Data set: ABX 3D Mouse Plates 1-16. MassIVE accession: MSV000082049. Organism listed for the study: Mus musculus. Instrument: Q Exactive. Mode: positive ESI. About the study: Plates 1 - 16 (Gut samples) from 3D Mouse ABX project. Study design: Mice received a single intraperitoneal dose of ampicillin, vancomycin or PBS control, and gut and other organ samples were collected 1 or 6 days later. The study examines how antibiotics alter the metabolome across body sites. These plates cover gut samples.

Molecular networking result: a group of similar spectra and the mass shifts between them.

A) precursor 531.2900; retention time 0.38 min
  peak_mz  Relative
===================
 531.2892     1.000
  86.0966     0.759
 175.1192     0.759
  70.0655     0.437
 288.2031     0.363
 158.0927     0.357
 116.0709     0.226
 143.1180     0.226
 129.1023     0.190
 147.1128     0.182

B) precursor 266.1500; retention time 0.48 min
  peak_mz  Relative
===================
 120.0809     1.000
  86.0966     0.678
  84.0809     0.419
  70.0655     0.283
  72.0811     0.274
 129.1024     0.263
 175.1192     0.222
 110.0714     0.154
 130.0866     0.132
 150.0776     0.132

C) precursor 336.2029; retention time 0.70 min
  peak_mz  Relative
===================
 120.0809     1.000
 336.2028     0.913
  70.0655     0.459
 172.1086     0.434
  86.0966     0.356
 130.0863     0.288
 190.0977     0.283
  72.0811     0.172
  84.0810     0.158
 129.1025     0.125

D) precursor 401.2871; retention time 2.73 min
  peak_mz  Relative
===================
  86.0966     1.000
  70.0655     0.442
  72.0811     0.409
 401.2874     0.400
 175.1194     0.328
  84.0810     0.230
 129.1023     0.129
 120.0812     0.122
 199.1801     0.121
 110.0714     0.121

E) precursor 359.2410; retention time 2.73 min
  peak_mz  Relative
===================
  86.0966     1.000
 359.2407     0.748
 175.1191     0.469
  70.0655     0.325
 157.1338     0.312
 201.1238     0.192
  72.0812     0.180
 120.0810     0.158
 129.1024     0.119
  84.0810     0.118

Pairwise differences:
D = E +C3H6 (42.0462)
D = B +C5H17N3O (135.1371)
A = E +C6H8N2O4 (172.0490)
C = B +C3H6N2 (70.0529)

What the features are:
D: Level 3: C18H36N6O4 | [M+H]+ | leucylisoleucylarginine or isomer | CCC(C)C(NC(=O)C(N)CC(C)C)C(=O)NC(CCCN=C(N)N)C(=O)O Ambiguous: leucylleucylarginine (CC(C)CC(N)C(=O)NC(CC(C)C)C(=O)NC(CCCN=C(N)N)C(=O)O) fits too.
E: Level 3: related to the [M+H]+ ion of leucylisoleucylarginine, CCC(C)C(NC(=O)C(N)CC(C)C)C(=O)NC(CCCN=C(N)N)C(=O)O, with -C3H6 (-42.0470 Da). Ion C15H31N6O4+, neutral C15H30N6O4. The scaffold is a hypothesis.
B: Ion formula probably C13H20N3O3+. Another ion of the same compound would help confirm this.
A: Fragments: 288.2031 C12H26N5O3+, 175.1192 C6H15N4O2+, 158.0927 C6H12N3O2+, 116.0709 C5H10NO2+, 86.0966 C5H12N+, 70.0655 C4H8N+. Ion formula probably C21H39N8O8+.
C: Likely formula C16H25N5O3 ([M+H]+, ion C16H26N5O3+). Class: Carboxylic acids and derivatives.
